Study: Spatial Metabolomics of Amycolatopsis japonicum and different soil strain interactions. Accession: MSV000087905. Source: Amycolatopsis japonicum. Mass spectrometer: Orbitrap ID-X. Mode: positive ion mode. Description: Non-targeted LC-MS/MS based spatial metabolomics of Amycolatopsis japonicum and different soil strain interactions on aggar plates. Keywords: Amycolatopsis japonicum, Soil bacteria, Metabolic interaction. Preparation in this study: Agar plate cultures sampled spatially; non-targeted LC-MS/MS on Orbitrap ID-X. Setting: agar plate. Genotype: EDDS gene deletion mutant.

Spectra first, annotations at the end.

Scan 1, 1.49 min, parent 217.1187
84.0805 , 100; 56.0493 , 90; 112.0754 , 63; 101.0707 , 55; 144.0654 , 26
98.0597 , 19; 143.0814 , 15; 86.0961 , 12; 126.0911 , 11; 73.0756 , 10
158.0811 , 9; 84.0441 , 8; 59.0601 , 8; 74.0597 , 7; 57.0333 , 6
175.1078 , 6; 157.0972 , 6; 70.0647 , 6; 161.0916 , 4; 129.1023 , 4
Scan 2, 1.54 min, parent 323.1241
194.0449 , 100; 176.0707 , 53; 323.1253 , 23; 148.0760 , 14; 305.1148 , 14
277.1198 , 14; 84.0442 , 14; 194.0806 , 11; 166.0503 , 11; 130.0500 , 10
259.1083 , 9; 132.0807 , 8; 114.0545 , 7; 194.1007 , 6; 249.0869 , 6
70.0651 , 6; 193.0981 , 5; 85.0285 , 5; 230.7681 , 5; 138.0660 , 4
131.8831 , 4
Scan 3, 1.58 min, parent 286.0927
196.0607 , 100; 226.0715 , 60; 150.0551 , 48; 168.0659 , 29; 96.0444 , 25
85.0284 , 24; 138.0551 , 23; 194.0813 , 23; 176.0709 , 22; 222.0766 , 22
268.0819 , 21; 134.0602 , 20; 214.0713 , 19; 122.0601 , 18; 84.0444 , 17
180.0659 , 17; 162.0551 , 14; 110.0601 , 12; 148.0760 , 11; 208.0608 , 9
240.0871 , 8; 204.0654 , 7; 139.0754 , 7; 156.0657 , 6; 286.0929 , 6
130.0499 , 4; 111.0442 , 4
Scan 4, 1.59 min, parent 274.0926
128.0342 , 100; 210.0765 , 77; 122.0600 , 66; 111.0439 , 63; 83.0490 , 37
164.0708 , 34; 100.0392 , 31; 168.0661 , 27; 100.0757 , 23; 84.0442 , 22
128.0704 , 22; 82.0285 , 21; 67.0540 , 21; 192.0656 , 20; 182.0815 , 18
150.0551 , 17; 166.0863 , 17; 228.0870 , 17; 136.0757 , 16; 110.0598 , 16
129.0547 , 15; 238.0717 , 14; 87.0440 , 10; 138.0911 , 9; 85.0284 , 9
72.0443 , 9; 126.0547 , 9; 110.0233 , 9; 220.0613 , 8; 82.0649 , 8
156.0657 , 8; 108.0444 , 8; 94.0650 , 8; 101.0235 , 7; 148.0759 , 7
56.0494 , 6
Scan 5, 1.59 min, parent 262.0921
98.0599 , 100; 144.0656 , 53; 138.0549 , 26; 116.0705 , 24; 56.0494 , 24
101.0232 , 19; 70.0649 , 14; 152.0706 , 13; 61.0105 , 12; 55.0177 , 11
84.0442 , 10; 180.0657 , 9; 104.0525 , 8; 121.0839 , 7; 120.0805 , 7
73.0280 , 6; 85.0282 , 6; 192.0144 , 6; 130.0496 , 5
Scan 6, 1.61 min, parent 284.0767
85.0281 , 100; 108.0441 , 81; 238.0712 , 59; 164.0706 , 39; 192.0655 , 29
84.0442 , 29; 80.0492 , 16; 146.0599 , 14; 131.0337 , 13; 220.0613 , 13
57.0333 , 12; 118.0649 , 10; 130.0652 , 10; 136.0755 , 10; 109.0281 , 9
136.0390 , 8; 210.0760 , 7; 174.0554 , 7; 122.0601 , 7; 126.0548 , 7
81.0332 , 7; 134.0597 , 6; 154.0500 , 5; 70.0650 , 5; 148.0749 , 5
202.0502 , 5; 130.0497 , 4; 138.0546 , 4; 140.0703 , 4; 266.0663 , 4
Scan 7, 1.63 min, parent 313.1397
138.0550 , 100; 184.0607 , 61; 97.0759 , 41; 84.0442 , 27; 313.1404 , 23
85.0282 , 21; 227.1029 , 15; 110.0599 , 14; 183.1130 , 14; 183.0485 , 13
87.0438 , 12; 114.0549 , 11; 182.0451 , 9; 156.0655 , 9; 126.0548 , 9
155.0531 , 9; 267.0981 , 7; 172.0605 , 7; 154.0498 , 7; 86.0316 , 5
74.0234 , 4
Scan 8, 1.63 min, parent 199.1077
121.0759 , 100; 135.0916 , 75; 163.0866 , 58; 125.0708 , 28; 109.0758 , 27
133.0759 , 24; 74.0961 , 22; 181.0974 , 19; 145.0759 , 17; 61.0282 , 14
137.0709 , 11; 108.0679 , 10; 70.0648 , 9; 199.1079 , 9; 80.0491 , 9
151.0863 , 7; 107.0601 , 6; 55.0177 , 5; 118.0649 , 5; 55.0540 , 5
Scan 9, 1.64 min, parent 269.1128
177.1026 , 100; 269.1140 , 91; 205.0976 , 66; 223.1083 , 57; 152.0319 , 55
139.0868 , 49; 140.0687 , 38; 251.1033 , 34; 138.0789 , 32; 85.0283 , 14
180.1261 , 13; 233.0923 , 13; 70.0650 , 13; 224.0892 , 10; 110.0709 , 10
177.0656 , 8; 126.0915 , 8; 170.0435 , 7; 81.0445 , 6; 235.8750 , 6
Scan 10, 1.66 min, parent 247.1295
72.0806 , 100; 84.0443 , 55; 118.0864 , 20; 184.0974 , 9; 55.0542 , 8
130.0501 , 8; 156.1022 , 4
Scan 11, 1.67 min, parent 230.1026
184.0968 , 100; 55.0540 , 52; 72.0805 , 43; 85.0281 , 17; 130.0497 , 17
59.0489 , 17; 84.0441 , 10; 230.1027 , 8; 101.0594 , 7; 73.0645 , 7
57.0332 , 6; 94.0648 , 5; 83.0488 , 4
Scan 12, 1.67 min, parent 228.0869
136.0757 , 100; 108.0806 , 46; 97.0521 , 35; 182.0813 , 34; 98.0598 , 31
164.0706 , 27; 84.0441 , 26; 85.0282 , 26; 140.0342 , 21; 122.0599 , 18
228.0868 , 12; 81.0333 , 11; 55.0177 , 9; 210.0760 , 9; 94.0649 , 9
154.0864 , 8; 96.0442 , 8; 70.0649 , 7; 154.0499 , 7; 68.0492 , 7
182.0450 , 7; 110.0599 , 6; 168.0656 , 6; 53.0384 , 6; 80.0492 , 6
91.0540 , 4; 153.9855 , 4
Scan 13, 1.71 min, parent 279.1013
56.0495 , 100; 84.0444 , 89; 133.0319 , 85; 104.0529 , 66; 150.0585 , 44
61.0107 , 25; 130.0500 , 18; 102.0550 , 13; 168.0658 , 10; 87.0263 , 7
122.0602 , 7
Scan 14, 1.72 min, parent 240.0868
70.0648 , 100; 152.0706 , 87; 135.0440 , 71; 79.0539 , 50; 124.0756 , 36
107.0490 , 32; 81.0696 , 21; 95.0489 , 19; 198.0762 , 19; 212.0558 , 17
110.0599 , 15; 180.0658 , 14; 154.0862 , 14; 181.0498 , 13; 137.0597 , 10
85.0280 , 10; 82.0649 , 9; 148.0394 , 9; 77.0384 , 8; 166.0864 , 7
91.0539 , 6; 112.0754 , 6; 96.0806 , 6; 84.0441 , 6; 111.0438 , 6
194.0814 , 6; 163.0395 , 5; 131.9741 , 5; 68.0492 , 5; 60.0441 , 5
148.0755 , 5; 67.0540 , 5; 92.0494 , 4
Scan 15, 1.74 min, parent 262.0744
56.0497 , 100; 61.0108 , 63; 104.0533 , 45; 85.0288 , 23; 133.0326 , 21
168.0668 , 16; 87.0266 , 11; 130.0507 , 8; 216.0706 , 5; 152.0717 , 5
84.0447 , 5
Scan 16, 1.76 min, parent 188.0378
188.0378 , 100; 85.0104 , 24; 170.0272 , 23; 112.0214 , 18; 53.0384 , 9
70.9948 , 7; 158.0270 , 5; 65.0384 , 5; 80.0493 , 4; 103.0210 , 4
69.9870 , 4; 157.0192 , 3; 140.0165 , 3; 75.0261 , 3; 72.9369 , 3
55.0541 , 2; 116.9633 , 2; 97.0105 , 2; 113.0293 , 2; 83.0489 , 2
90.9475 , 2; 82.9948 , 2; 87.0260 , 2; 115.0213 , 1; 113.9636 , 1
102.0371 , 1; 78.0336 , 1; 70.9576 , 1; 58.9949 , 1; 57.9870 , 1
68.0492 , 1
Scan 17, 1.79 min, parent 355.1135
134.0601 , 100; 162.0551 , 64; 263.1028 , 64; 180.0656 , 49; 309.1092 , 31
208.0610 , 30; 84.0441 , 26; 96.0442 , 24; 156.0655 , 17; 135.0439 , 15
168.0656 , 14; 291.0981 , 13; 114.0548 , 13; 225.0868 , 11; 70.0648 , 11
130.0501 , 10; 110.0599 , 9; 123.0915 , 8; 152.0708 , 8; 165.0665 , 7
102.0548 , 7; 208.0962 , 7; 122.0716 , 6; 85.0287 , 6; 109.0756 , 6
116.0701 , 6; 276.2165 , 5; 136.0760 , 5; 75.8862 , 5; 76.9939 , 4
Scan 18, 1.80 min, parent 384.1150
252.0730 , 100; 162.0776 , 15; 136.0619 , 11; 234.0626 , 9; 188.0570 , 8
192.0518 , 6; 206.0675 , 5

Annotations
1 (217.1187): Likely formula C9H16N2O4 ([M+H]+, ion C9H17N2O4+). Likely class: Carboxylic acids and derivatives. Confidence 0.93.
Assigned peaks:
  m/z 175.1078 C7H15N2O3+ loss of C2H2O
  m/z 161.0916 C6H13N2O3+ loss of C3H4O
  m/z 158.0811 C7H12NO3+ loss of C2H5NO
  m/z 157.0972 C7H13N2O2+ loss of C2H4O2
  m/z 144.0654 C6H10NO3+ loss of C3H7NO
  m/z 143.0814 C6H11N2O2+ loss of C3H6O2
  m/z 129.1023 C6H13N2O+ loss of C3H4O3
  m/z 126.0911 C7H12NO+ loss of C2H5NO3
  m/z 112.0754 C6H10NO+ loss of C3H7NO3
  m/z 101.0707 C4H9N2O+ loss of C5H8O3
  m/z 98.0597 C5H8NO+ loss of C4H9NO3
  m/z 86.0961 C5H12N+ loss of C4H5NO4
  m/z 84.0805 C5H10N+ loss of C4H7NO4
  m/z 84.0441 C4H6NO+ loss of C5H11NO3
  m/z 74.0597 C3H8NO+ loss of C6H9NO3
  m/z 73.0756 C3H9N2+ loss of C6H8O4
  m/z 70.0647 C4H8N+ loss of C5H9NO4
  m/z 59.0601 C2H7N2+ loss of C7H10O4
  m/z 57.0333 C3H5O+ loss of C6H12N2O3
  m/z 56.0493 C3H6N+ loss of C6H11NO4
Chance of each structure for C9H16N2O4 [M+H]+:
  2,5-Bis(acetylamino)pentanoic acid, CC(=O)NCCCC(NC(C)=O)C(=O)O (8%)
  CCC(=O)NCCC(NC(C)=O)C(=O)O (in silico) (3%)
  something else (89%)
2 (323.1241): Ion formula C15H19N2O6+; adduct and structure open. Likely class: Carboxylic acids and derivatives.
Assigned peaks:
  m/z 323.1253 precursor
  m/z 259.1083 C14H15N2O3+ loss of CH2O2 + H2O
  m/z 249.0869 C12H13N2O4+ loss of C3H6O2
  m/z 194.0806 C10H12NO3+ loss of C5H7NO3
  m/z 194.0449 C9H8NO4+ loss of C6H11NO2
  m/z 176.0707 C10H10NO2+ loss of C5H9NO4
  m/z 166.0503 C8H8NO3+ loss of C7H11NO3
  m/z 148.0760 C9H10NO+ loss of C6H9NO5
  m/z 132.0807 C9H10N+ loss of C6H9NO6
  m/z 130.0500 C5H8NO3+ loss of C10H11NO3
  m/z 114.0545 C5H8NO2+
  m/z 85.0285 C4H5O2+
  m/z 84.0442 C4H6NO+
  m/z 70.0651 C4H8N+
3 (286.0927): Ion formula C12H16NO7+; adduct and structure open. Likely class: Carboxylic acids and derivatives.
Assigned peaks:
  m/z 286.0929 precursor
  m/z 268.0819 C12H14NO6+ loss of H2O
  m/z 240.0871 C11H14NO5+ loss of CH2O2
  m/z 226.0715 C10H12NO5+ loss of C2H4O2
  m/z 222.0766 C11H12NO4+ loss of CH2O2 + H2O
  m/z 214.0713 C9H12NO5+ loss of C3H4O2
  m/z 208.0608 C10H10NO4+ loss of C2H6O3
  m/z 204.0654 C11H10NO3+ loss of CH6O4
  m/z 196.0607 C9H10NO4+ loss of C3H6O3
  m/z 194.0813 C10H12NO3+ loss of C2H4O4
  m/z 180.0659 C9H10NO3+ loss of C3H6O4
  m/z 176.0709 C10H10NO2+ loss of C2H6O5
  m/z 168.0659 C8H10NO3+ loss of C4H6O4
  m/z 162.0551 C9H8NO2+ loss of C3H8O5
  m/z 156.0657 C7H10NO3+ loss of C5H6O4
  m/z 150.0551 C8H8NO2+ loss of C4H8O5
  m/z 148.0760 C9H10NO+ loss of C3H6O6
  m/z 139.0754 C8H11O2+ loss of C4H5NO5
  m/z 138.0551 C7H8NO2+ loss of C5H8O5
  m/z 134.0602 C8H8NO+ loss of C4H8O6
  m/z 130.0499 C5H8NO3+ loss of C7H8O4
  m/z 122.0601 C7H8NO+ loss of C5H8O6
  m/z 111.0442 C6H7O2+ loss of C6H9NO5
  m/z 110.0601 C6H8NO+ loss of C6H8O6
  m/z 96.0444 C5H6NO+ loss of C7H10O6
  m/z 85.0284 C4H5O2+
  m/z 84.0444 C4H6NO+
4 (274.0926): Likely formula C11H15NO7 ([M+H]+, ion C11H16NO7+). Confidence 0.75.
Assigned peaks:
  m/z 238.0717 C11H12NO5+ loss of 2 H2O
  m/z 228.0870 C10H14NO5+ loss of CH2O2
  m/z 210.0765 C10H12NO4+ loss of CH2O2 + H2O
  m/z 192.0656 C10H10NO3+ loss of CH6O4
  m/z 182.0815 C9H12NO3+ loss of C2H4O4
  m/z 168.0661 C8H10NO3+ loss of C3H6O4
  m/z 166.0863 C9H12NO2+ loss of C2H4O5
  m/z 164.0708 C9H10NO2+ loss of C2H6O5
  m/z 156.0657 C7H10NO3+ loss of C4H6O4
  m/z 150.0551 C8H8NO2+ loss of C3H8O5
  m/z 148.0759 C9H10NO+ loss of C2H6O6
  m/z 138.0911 C8H12NO+ loss of C3H4O6
  m/z 136.0757 C8H10NO+ loss of C3H6O6
  m/z 129.0547 C6H9O3+ loss of C5H7NO4
  m/z 128.0704 C6H10NO2+ loss of C5H6O5
  m/z 128.0342 C5H6NO3+ loss of C6H10O4
  m/z 126.0547 C6H8NO2+ loss of C5H8O5
  m/z 122.0600 C7H8NO+ loss of C4H8O6
  m/z 111.0439 C6H7O2+ loss of C5H9NO5
  m/z 110.0598 C6H8NO+ loss of C5H8O6
  m/z 110.0233 C5H4NO2+ loss of C6H12O5
  m/z 108.0444 C6H6NO+ loss of C5H10O6
  m/z 101.0235 C4H5O3+ loss of C7H11NO4
  m/z 100.0757 C5H10NO+ loss of C6H6O6
  m/z 100.0392 C4H6NO2+ loss of C7H10O5
  m/z 94.0650 C6H8N+ loss of C5H8O7
  m/z 87.0440 C4H7O2+ loss of C7H9NO5
  m/z 85.0284 C4H5O2+ loss of C7H11NO5
  m/z 84.0442 C4H6NO+ loss of C7H10O6
  m/z 83.0490 C5H7O+ loss of C6H9NO6
  m/z 82.0649 C5H8N+ loss of C6H8O7
  m/z 82.0285 C4H4NO+ loss of C7H12O6
  m/z 72.0443 C3H6NO+
  m/z 67.0540 C5H7+
  m/z 56.0494 C3H6N+
5 (262.0921): Ion formula C10H16NO7+; adduct and structure open. Likely class: Carboxylic acids and derivatives.
Assigned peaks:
  m/z 192.0144 C5H6NO7+ loss of C5H10
  m/z 180.0657 C9H10NO3+ loss of CH6O4
  m/z 152.0706 C8H10NO2+ loss of C2H6O5
  m/z 144.0656 C6H10NO3+ loss of C4H6O4
  m/z 138.0549 C7H8NO2+ loss of C3H8O5
  m/z 130.0496 C5H8NO3+ loss of C5H8O4
  m/z 120.0805 C8H10N+ loss of C2H6O7
  m/z 116.0705 C5H10NO2+ loss of C5H6O5
  m/z 101.0232 C4H5O3+ loss of C6H11NO4
  m/z 98.0599 C5H8NO+ loss of C5H8O6
  m/z 85.0282 C4H5O2+ loss of C6H11NO5
  m/z 84.0442 C4H6NO+ loss of C6H10O6
  m/z 73.0280 C3H5O2+ loss of C7H11NO5
  m/z 70.0649 C4H8N+ loss of C6H8O7
  m/z 56.0494 C3H6N+
  m/z 55.0177 C3H3O+
6 (284.0767): Ion formula C12H14NO7+; adduct and structure open.
Assigned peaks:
  m/z 266.0663 C12H12NO6+ loss of H2O
  m/z 238.0712 C11H12NO5+ loss of CH2O2
  m/z 210.0760 C10H12NO4+ loss of C2H2O3
  m/z 202.0502 C11H8NO3+ loss of CH6O4
  m/z 192.0655 C10H10NO3+ loss of C2H4O4
  m/z 174.0554 C10H8NO2+ loss of C2H6O5
  m/z 164.0706 C9H10NO2+ loss of C3H4O5
  m/z 154.0500 C7H8NO3+ loss of C5H6O4
  m/z 148.0749 C9H10NO+ loss of C3H4O6
  m/z 146.0599 C9H8NO+ loss of C3H6O6
  m/z 140.0703 C7H10NO2+ loss of C5H4O5
  m/z 138.0546 C7H8NO2+ loss of C5H6O5
  m/z 136.0755 C8H10NO+ loss of C4H4O6
  m/z 136.0390 C7H6NO2+ loss of C5H8O5
  m/z 134.0597 C8H8NO+ loss of C4H6O6
  m/z 131.0337 C5H7O4+ loss of C7H7NO3
  m/z 130.0652 C9H8N+ loss of C3H6O7
  m/z 130.0497 C5H8NO3+ loss of C7H6O4
  m/z 126.0548 C6H8NO2+ loss of C6H6O5
  m/z 122.0601 C7H8NO+ loss of C5H6O6
  m/z 118.0649 C8H8N+ loss of C4H6O7
  m/z 109.0281 C6H5O2+ loss of C6H9NO5
  m/z 108.0441 C6H6NO+ loss of C6H8O6
  m/z 85.0281 C4H5O2+ loss of C8H9NO5
  m/z 84.0442 C4H6NO+
  m/z 81.0332 C5H5O+
  m/z 80.0492 C5H6N+
  m/z 70.0650 C4H8N+
  m/z 57.0333 C3H5O+
7 (313.1397): Ion formula C14H21N2O6+; adduct and structure open. Confidence 0.98.
Assigned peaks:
  m/z 313.1404 precursor
  m/z 267.0981 C12H15N2O5+ loss of C2H6O
  m/z 227.1029 C10H15N2O4+ loss of C4H6O2
  m/z 184.0607 C8H10NO4+ loss of C6H11NO2
  m/z 183.1130 C9H15N2O2+ loss of C5H6O4
  m/z 182.0451 C8H8NO4+ loss of C6H13NO2
  m/z 172.0605 C7H10NO4+ loss of C7H11NO2
  m/z 156.0655 C7H10NO3+ loss of C7H11NO3
  m/z 154.0498 C7H8NO3+ loss of C7H13NO3
  m/z 138.0550 C7H8NO2+ loss of C7H13NO4
  m/z 126.0548 C6H8NO2+ loss of C8H13NO4
  m/z 114.0549 C5H8NO2+ loss of C9H13NO4
  m/z 110.0599 C6H8NO+
  m/z 97.0759 C5H9N2+
  m/z 87.0438 C4H7O2+
  m/z 85.0282 C4H5O2+
  m/z 84.0442 C4H6NO+
  m/z 74.0234 C2H4NO2+
8 (199.1077): Likely formula C9H14N2O3 ([M+H]+, ion C9H15N2O3+). Likely class: Diazines. Confidence 0.98.
Assigned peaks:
  m/z 199.1079 precursor
  m/z 181.0974 C9H13N2O2+ loss of H2O
  m/z 163.0866 C9H11N2O+ loss of 2 H2O
  m/z 151.0863 C8H11N2O+ loss of CH4O2
  m/z 145.0759 C9H9N2+ loss of 3 H2O
  m/z 137.0709 C7H9N2O+ loss of C2H6O2
  m/z 135.0916 C8H11N2+ loss of CH2O2 + H2O
  m/z 133.0759 C8H9N2+ loss of CH6O3
  m/z 125.0708 C6H9N2O+ loss of C3H6O2
  m/z 121.0759 C7H9N2+ loss of C2H6O3
  m/z 118.0649 C8H8N+ loss of CH7NO3
  m/z 109.0758 C6H9N2+ loss of C3H6O3
  m/z 108.0679 C6H8N2+•
  m/z 107.0601 C6H7N2+ loss of C3H8O3
  m/z 80.0491 C5H6N+ loss of C4H9NO3
  m/z 74.0961 C4H12N+ loss of C5H3NO3
  m/z 70.0648 C4H8N+ loss of C5H7NO3
  m/z 61.0282 C2H5O2+ loss of C7H10N2O
  m/z 55.0540 C4H7+ loss of C5H8N2O3
  m/z 55.0177 C3H3O+ loss of C6H12N2O2
Chance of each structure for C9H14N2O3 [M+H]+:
  4-(6-methylpyrazin-2-yl)butane-1,2,3-triol, Cc1cncc(CC(O)C(O)CO)n1 (16%)
  2-Methyl-3-(2',3',4'-trihydroxybutyl)pyrazine, Cc1nccnc1CC(O)C(O)CO (13%)
  something else (71%)
9 (269.1128): Tentative composition C12H17N2O5+.
Assigned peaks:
  m/z 269.1140 precursor
  m/z 251.1033 C12H15N2O4+ loss of H2O
  m/z 233.0923 C12H13N2O3+ loss of 2 H2O
  m/z 223.1083 C11H15N2O3+ loss of CH2O2
  m/z 205.0976 C11H13N2O2+ loss of CH2O2 + H2O
  m/z 180.1261 C10H16N2O+•
  m/z 177.1026 C10H13N2O+ loss of C2H4O4
  m/z 177.0656 C9H9N2O2+ loss of C3H8O3
  m/z 139.0868 C7H11N2O+ loss of C5H6O4
  m/z 138.0789 C7H10N2O+•
  m/z 126.0915 C7H12NO+ loss of C5H5NO4
  m/z 85.0283 C4H5O2+ loss of C8H12N2O3
  m/z 81.0445 C4H5N2+ loss of C8H12O5
  m/z 70.0650 C4H8N+ loss of C8H9NO5
10 (247.1295): Ion formula C10H19N2O5+; adduct and structure open. Likely class: Carboxylic acids and derivatives.
Assigned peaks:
  m/z 184.0974 C9H14NO3+ loss of CH5NO2
  m/z 156.1022 C8H14NO2+ loss of C2H5NO3
  m/z 130.0501 C5H8NO3+ loss of C5H11NO2
  m/z 118.0864 C5H12NO2+ loss of C5H7NO3
  m/z 84.0443 C4H6NO+ loss of C6H13NO4
  m/z 72.0806 C4H10N+ loss of C6H9NO5
  m/z 55.0542 C4H7+ loss of C6H12N2O5
11 (230.1026): Ion formula C10H16NO5+; adduct and structure open. Likely class: Carboxylic acids and derivatives. Confidence 1.00.
Assigned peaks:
  m/z 230.1027 precursor
  m/z 184.0968 C9H14NO3+ loss of CH2O2
  m/z 130.0497 C5H8NO3+ loss of C5H8O2
  m/z 101.0594 C5H9O2+ loss of C5H7NO3
  m/z 94.0648 C6H8N+ loss of C4H8O5
  m/z 85.0281 C4H5O2+ loss of C6H11NO3
  m/z 84.0441 C4H6NO+ loss of C6H10O4
  m/z 83.0488 C5H7O+ loss of C5H9NO4
  m/z 73.0645 C4H9O+ loss of C6H7NO4
  m/z 72.0805 C4H10N+ loss of C6H6O5
  m/z 59.0489 C3H7O+ loss of C7H9NO4
  m/z 57.0332 C3H5O+ loss of C7H11NO4
  m/z 55.0540 C4H7+ loss of C6H9NO5
12 (228.0869): Ion formula C10H14NO5+; adduct and structure open. Likely class: Carboxylic acids and derivatives. Confidence 1.00.
Assigned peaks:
  m/z 228.0868 precursor
  m/z 210.0760 C10H12NO4+ loss of H2O
  m/z 182.0813 C9H12NO3+ loss of CH2O2
  m/z 182.0450 C8H8NO4+ loss of C2H6O
  m/z 168.0656 C8H10NO3+ loss of C2H4O2
  m/z 164.0706 C9H10NO2+ loss of CH2O2 + H2O
  m/z 154.0864 C8H12NO2+ loss of C2H2O3
  m/z 154.0499 C7H8NO3+ loss of C3H6O2
  m/z 140.0342 C6H6NO3+ loss of C4H8O2
  m/z 136.0757 C8H10NO+ loss of C2H4O4
  m/z 122.0599 C7H8NO+ loss of C3H6O4
  m/z 110.0599 C6H8NO+ loss of C4H6O4
  m/z 108.0806 C7H10N+ loss of C3H4O5
  m/z 98.0598 C5H8NO+ loss of C5H6O4
  m/z 96.0442 C5H6NO+ loss of C5H8O4
  m/z 94.0649 C6H8N+ loss of C4H6O5
  m/z 91.0540 C7H7+ loss of C3H7NO5
  m/z 85.0282 C4H5O2+ loss of C6H9NO3
  m/z 84.0441 C4H6NO+ loss of C6H8O4
  m/z 81.0333 C5H5O+ loss of C5H9NO4
  m/z 80.0492 C5H6N+ loss of C5H8O5
  m/z 70.0649 C4H8N+ loss of C6H6O5
  m/z 68.0492 C4H6N+ loss of C6H8O5
  m/z 55.0177 C3H3O+ loss of C7H11NO4
  m/z 53.0384 C4H5+ loss of C6H9NO5
13 (279.1013): Putatively gamma-Glutamylmethionine (C10H18N2O5S, [M+H]+): C(CC(=O)NC(CCSC)C(=O)O)C(N)C(=O)O. (Organic acids and derivatives > Carboxylic acids and derivatives).
Assigned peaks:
  m/z 168.0658 C8H10NO3+ loss of C2H9NO2S
  m/z 150.0585 C5H12NO2S+ (piece *NC(CCSC)C(=O)O)
  m/z 133.0319 C5H9O2S+ (piece *C(CCSC)C(=O)O)
  m/z 130.0500 C5H8NO3+ (piece *C(=O)CCC(N)C(=O)O)
  m/z 122.0602 C7H8NO+ loss of C3H11NO4S
  m/z 104.0529 C4H10NS+ loss of C6H9NO5
  m/z 102.0550 C4H8NO2+ (piece *CCC(N)C(=O)O)
  m/z 87.0263 C4H7S+ loss of C6H12N2O5
  m/z 84.0444 C4H6NO+ loss of C6H13NO4S
  m/z 61.0107 C2H5S+
  m/z 56.0495 C3H6N+
14 (240.0868): Ion formula C11H14NO5+; adduct and structure open. Confidence 1.00.
Assigned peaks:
  m/z 212.0558 C9H10NO5+ loss of C2H4
  m/z 198.0762 C9H12NO4+ loss of C2H2O
  m/z 194.0814 C10H12NO3+ loss of CH2O2
  m/z 181.0498 C9H9O4+ loss of C2H5NO
  m/z 180.0658 C9H10NO3+ loss of C2H4O2
  m/z 166.0864 C9H12NO2+ loss of C2H2O3
  m/z 163.0395 C9H7O3+ loss of C2H7NO2
  m/z 154.0862 C8H12NO2+ loss of C3H2O3
  m/z 152.0706 C8H10NO2+ loss of C3H4O3
  m/z 148.0755 C9H10NO+ loss of C2H4O4
  m/z 148.0394 C8H6NO2+ loss of C3H8O3
  m/z 137.0597 C8H9O2+ loss of C3H5NO3
  m/z 135.0440 C8H7O2+ loss of C3H7NO3
  m/z 124.0756 C7H10NO+ loss of C4H4O4
  m/z 112.0754 C6H10NO+ loss of C5H4O4
  m/z 111.0438 C6H7O2+ loss of C5H7NO3
  m/z 110.0599 C6H8NO+ loss of C5H6O4
  m/z 107.0490 C7H7O+ loss of C4H7NO4
  m/z 96.0806 C6H10N+ loss of C5H4O5
  m/z 95.0489 C6H7O+ loss of C5H7NO4
  m/z 92.0494 C6H6N+ loss of C5H8O5
  m/z 91.0539 C7H7+ loss of C4H7NO5
  m/z 85.0280 C4H5O2+ loss of C7H9NO3
  m/z 84.0441 C4H6NO+ loss of C7H8O4
  m/z 82.0649 C5H8N+ loss of C6H6O5
  m/z 81.0696 C6H9+ loss of C5H5NO5
  m/z 79.0539 C6H7+ loss of C5H7NO5
  m/z 77.0384 C6H5+ loss of C5H9NO5
  m/z 70.0648 C4H8N+ loss of C7H6O5
  m/z 68.0492 C4H6N+ loss of C7H8O5
  m/z 67.0540 C5H7+ loss of C6H7NO5
  m/z 60.0441 C2H6NO+ loss of C9H8O4
15 (262.0744): Ion formula C10H16NO5S+; adduct and structure open. Likely class: Carboxylic acids and derivatives.
Assigned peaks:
  m/z 133.0326 C5H9O2S+ loss of C5H7NO3
  m/z 130.0507 C5H8NO3+ loss of C5H8O2S
  m/z 104.0533 C4H10NS+ loss of C6H6O5
  m/z 87.0266 C4H7S+ loss of C6H9NO5
  m/z 85.0288 C4H5O2+ loss of C6H11NO3S
  m/z 84.0447 C4H6NO+ loss of C6H10O4S
  m/z 61.0108 C2H5S+
  m/z 56.0497 C3H6N+
Chance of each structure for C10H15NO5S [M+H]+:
  CSCCC(NC(=O)C1CCC(=O)O1)C(=O)O (in silico) (5%)
  CSCCC(NC(=O)C1=COCCO1)C(=O)O (5%)
  CSCCC(NC(=O)CCC(=O)C=O)C(=O)O (in silico) (4%)
  something else (86%)
16 (188.0378): Likely formula C7H9NO3S ([M+H]+, ion C7H10NO3S+). Likely class: Azoles.
Assigned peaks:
  m/z 188.0378 precursor
  m/z 170.0272 C7H8NO2S+ loss of H2O
  m/z 158.0270 C6H8NO2S+ loss of CH2O
  m/z 157.0192 C6H7NO2S+•
  m/z 140.0165 C6H6NOS+ loss of CH4O2
  m/z 116.9633 C3HO3S+ loss of C4H9N
  m/z 115.0213 C5H7OS+ loss of C2H3NO2
  m/z 113.9636 C3NO2S+ loss of C4H10O
  m/z 112.0214 C5H6NS+ loss of C2H4O3
  m/z 103.0210 C4H7OS+ loss of C3H3NO2
  m/z 102.0371 C4H8NS+ loss of C3H2O3
  m/z 97.0105 C5H5S+ loss of C2H5NO3
  m/z 87.0260 C4H7S+ loss of C3H3NO3
  m/z 85.0104 C4H5S+ loss of C3H5NO3
  m/z 83.0489 C5H7O+ loss of C2H3NO2S
  m/z 82.9948 C4H3S+ loss of C3H7NO3
  m/z 80.0493 C5H6N+ loss of C2H4O3S
  m/z 78.0336 C5H4N+ loss of C2H6O3S
  m/z 75.0261 C3H7S+ loss of C4H3NO3
  m/z 70.9948 C3H3S+ loss of C4H7NO3
  m/z 68.0492 C4H6N+ loss of C3H4O3S
  m/z 65.0384 C5H5+ loss of C2H5NO3S
  m/z 58.9949 C2H3S+ loss of C5H7NO3
  m/z 55.0541 C4H7+ loss of C3H3NO3S
  m/z 53.0384 C4H5+ loss of C3H5NO3S
Chance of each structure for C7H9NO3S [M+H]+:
  5-(2-hydroxyethyl)-4-methyl-1,3-thiazole-2-carboxylic acid, Cc1nc(C(=O)O)sc1CCO (20%)
  something else (80%)
17 (355.1135): Tentative composition C15H19N2O8+.
Assigned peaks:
  m/z 291.0981 C14H15N2O5+ loss of CH2O2 + H2O
  m/z 263.1028 C13H15N2O4+ loss of C2H4O4
  m/z 225.0868 C10H13N2O4+ loss of C5H6O4
  m/z 208.0962 C11H14NO3+ loss of C4H5NO5
  m/z 208.0610 C10H10NO4+ loss of C5H9NO4
  m/z 180.0656 C9H10NO3+ loss of C6H9NO5
  m/z 168.0656 C8H10NO3+ loss of C7H9NO5
  m/z 165.0665 C8H9N2O2+ loss of C7H10O6
  m/z 162.0551 C9H8NO2+ loss of C6H11NO6
  m/z 156.0655 C7H10NO3+ loss of C8H9NO5
  m/z 152.0708 C8H10NO2+
  m/z 136.0760 C8H10NO+
  m/z 135.0439 C8H7O2+
  m/z 134.0601 C8H8NO+
  m/z 130.0501 C5H8NO3+
  m/z 123.0915 C7H11N2+
  m/z 116.0701 C5H10NO2+
  m/z 114.0548 C5H8NO2+
  m/z 110.0599 C6H8NO+
  m/z 109.0756 C6H9N2+
  m/z 102.0548 C4H8NO2+
  m/z 96.0442 C5H6NO+
  m/z 85.0287 C4H5O2+
  m/z 84.0441 C4H6NO+
  m/z 70.0648 C4H8N+
18 (384.1150): Neutral formula C14H17N5O8 ([M+H]+); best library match S-N6-succinyladenosine, SMILES c1(NC(CC(=O)O)C(=O)O)ncnc2c1ncn2C1OC(CO)C(O)C1O. Stereochemistry is not determined. Belongs to Nucleosides, nucleotides, and analogues > Purine nucleosides.
Assigned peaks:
  m/z 252.0730 C9H10N5O4+ (piece *n1cnc2c(NC(CC(=O)O)C(=O)O)ncnc21)
  m/z 234.0626 C9H8N5O3+ loss of C5H10O5
  m/z 206.0675 C8H8N5O2+ loss of C6H10O6
  m/z 192.0518 C7H6N5O2+ loss of C7H12O6
  m/z 188.0570 C8H6N5O+ loss of C6H12O7
  m/z 162.0776 C7H8N5+
  m/z 136.0619 C5H6N5+ protonated adenine
